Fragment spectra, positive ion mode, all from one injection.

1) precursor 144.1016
high, 50-100% | 100.0753 [C5H10NO+ loss of C2H4O]
low, 0-15% | 128.0700 [C6H10NO2+ loss of CH4] 69.0466 69.0241 69.0419 69.0983 69.0271 91.8934 91.9162 91.9456 69.0687 91.9243 69.0807 69.0609 92.0029 91.9762 69.0083 70.9210 92.0284 69.0342 [C4H5O+ loss of C3H9NO] 91.8871 69.0119
Interpretation: The ion is C7H14NO2+. It comes off at 60 s.

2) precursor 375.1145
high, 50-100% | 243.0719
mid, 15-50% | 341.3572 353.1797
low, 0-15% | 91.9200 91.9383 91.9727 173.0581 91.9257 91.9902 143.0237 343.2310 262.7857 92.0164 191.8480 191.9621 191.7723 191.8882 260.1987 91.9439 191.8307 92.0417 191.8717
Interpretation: Not annotated. It comes off at 84 s.

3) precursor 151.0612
high, 50-100% | 110.0344 [C4H4N3O+ loss of C2H3N] 94.0396 [C4H4N3+ loss of C2H3NO]
mid, 15-50% | 69.0592
low, 0-15% | 69.0819 92.0244 [C4H2N3+ loss of C2H5NO] 69.0900 69.0751 69.0425 91.9382 91.9534 91.9342 70.9211 143.0422 69.0638 69.0688 91.9733 69.0990 91.9453 91.9620 69.0720 69.0470 91.9695
Interpretation: The ion is C6H7N4O+. It comes off at 109 s.

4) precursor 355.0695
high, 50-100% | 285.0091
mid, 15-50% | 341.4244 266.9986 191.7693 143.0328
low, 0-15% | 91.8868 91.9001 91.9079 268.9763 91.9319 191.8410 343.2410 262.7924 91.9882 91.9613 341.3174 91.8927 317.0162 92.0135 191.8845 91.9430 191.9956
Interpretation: Unknown. It comes off at 178 s.

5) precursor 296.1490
high, 50-100% | 237.0749 [C12H13O5+ loss of C3H9N]
mid, 15-50% | 107.0486 [C7H7O+]
low, 0-15% | 91.9110 91.8953 91.9378 143.0271 191.7832 91.9935 92.0188 91.9311 91.9034 191.9362 262.7856 85.0281 [C4H5O2+] 144.1007 [C7H14NO2+] 91.9632 192.0133 91.9982 [CH2NO4+] 191.8601 70.9212 91.8680 91.8701
Interpretation: The ion is C15H22NO5+. It comes off at 229 s.

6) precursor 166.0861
high, 50-100% | 120.0802 [C8H10N+ loss of CH2O2]
low, 0-15% | 69.0499 69.0802 91.9508 69.0669 69.0545 91.9246 69.0706 [C5H9+ loss of C4H3NO2] 69.0625 69.0431 69.0966 143.0319 69.0909 69.0333 [C4H5O+ loss of C5H7NO] 69.0764 69.0291 91.9693 91.9160 91.9378 69.0584 69.0248 92.0683
Interpretation: C9H12NO2+; most likely C9H11NO2 as [M+H]+. No structure assigned. It comes off at 266 s.

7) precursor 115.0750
high, 50-100% | 69.0695 [C5H9+ loss of CH2O2]
mid, 15-50% | 97.0644 [C6H9O+ loss of H2O]
low, 0-15% | 87.0436 [C4H7O2+ loss of C2H4] 69.0488 91.9222 69.1032 91.9475 73.0644 [C4H9O+ loss of C2H2O] 69.0378 69.0331 [C4H5O+ loss of C2H6O] 92.0054 91.9552 91.9774 73.0278 [C3H5O2+ loss of C3H6] 69.0294 92.0209 91.9685 91.9357 70.9208 92.0362 91.9049 92.0467
Interpretation: C6H11O2+; most likely C6H10O2 as [M+H]+. No structure assigned. It comes off at 277 s.
Structure candidates for C6H10O2 [M+H]+, most likely first: 46% Caprolactone, O=C1CCCCCO1 | 8% Hexane-2,5-dione, CC(=O)CCC(C)=O | 6% 5-Hexanolide, CC1CCCC(=O)O1 | 40% other

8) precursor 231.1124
high, 50-100% | 214.0856 [C13H12NO2+ loss of NH3] 158.0959 [C11H12N+ loss of C2H3NO2]
mid, 15-50% | 188.0699 [C11H10NO2+ loss of C2H5N]
low, 0-15% | 187.1224 [C12H15N2+ loss of CO2] 144.0802 [C10H10N+ loss of C3H5NO2] 130.0646 [C9H8N+ indolylmethyl (quinolinium)]
Interpretation: Level 2: Tetrahydroharman-3-carboxylic acid | C13H14N2O2 | [M+H]+ | c1cccc2c3c([nH]c12)C(C)NC(C(=O)O)C3. Belongs to Alkaloids and derivatives > Harmala alkaloids. It comes off at 288 s.

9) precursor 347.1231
high, 50-100% | 301.1173 [C16H17N2O4+ loss of CH2O2] 329.1124 [C17H17N2O5+ loss of H2O] 311.1024 [C17H15N2O4+ loss of 2 H2O] 287.1024 [C15H15N2O4+ loss of C2H4O2] 286.1072 [C16H16NO4+ loss of CH3NO2]
mid, 15-50% | 269.0912 [C15H13N2O3+ loss of C2H6O3] 182.0807 [C9H12NO3+] 268.0963 [C16H14NO3+ loss of CH5NO3] 284.0905 [C16H14NO4+ loss of CH5NO2] 319.1270 [C16H19N2O5+ loss of CO] 191.7676 91.9504 164.0704 [C9H10NO2+] 91.9186
low, 0-15% | 92.0021 262.7848 226.0857 [C14H12NO2+] 267.1115 [C16H15N2O2+ loss of CH4O4] 143.0319 191.7952 91.9442 343.2276
Interpretation: C17H19N2O6+; most likely C17H18N2O6 as [M+H]+. No structure assigned. It comes off at 297 s.
Structure candidates for C17H18N2O6 [M+H]+, most likely first: 8% Miraxanthin V, O=C(O)C1=CC(=CC=NCCc2ccc(O)c(O)c2)CC(C(=O)O)N1 | 7% O=Cc1cc(CCC(=O)O)c(Cc2[nH]c(C=O)cc2CCC(=O)O)[nH]1 | 85% other

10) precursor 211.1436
high, 50-100% | 183.1488 [C10H19N2O+ loss of CO]
mid, 15-50% | 70.0647 [C4H8N+] 194.1171 [C11H16NO2+ loss of NH3] 166.1224 [C10H16NO+ loss of CH3NO] 69.0567
low, 0-15% | 69.0359 155.1541 [C9H19N2+ loss of C2O2] 69.0313 91.9369 138.1267 [C9H16N+ loss of C2H3NO2] 69.0901 91.9049 91.9307 91.9882 86.0960 [C5H12N+] 191.8954 69.0195 191.7816 69.0670 69.0607 191.7920 69.0747
Interpretation: The ion is C11H19N2O2+. Class: Carboxylic acids and derivatives. It comes off at 328 s.
Structure candidates for C11H18N2O2 [M+H]+, most likely first: 27% Cyclo(proline-leucine), CC(C)CC1NC(=O)C2CCCN2C1=O | 73% other

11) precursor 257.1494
high, 50-100% | 240.1223 [C12H18NO4+ loss of NH3]
mid, 15-50% | 130.0493 [C5H8NO3+]
low, 0-15% | 129.0654 [C5H9N2O2+] 212.1276 [C11H18NO3+ loss of CH3NO] 147.0759 [C5H11N2O3+] 239.1384 [C12H19N2O3+ loss of H2O] 111.0801 [C7H11O+] 128.1065 84.0441 101.0705 211.1431
Interpretation: C12H21N2O4+; most likely C12H20N2O4 as [M+H]+. No structure assigned. Class: Carboxylic acids and derivatives. It comes off at 345 s.

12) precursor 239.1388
high, 50-100% | 134.0960 [C9H12N+] 197.1279 [C10H17N2O2+ loss of C2H2O]
mid, 15-50% | 221.1278 [C12H17N2O2+ loss of H2O]
low, 0-15% | 193.1328 [C11H17N2O+ loss of CH2O2] 179.1172 [C10H15N2O+ loss of C2H4O2] 203.1170
Interpretation: C12H19N2O3+; most likely C12H18N2O3 as [M+H]+. No structure assigned. Class: Carboxylic acids and derivatives. It comes off at 369 s.
Structure candidates for C12H18N2O3 [M+H]+, most likely first: 18% CC(=O)NC(CCCCn1cccc1)C(=O)O (in silico) | 82% other

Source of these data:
Sample origin: Homo sapiens
MS platform: LTQ Orbitrap
Sample metadata: treatment: blueberry (Vaccinium corymbosum) supplement; method: positive ionization, DDA, LTQ Orbitrap; time: 48 h; material: urine
Study: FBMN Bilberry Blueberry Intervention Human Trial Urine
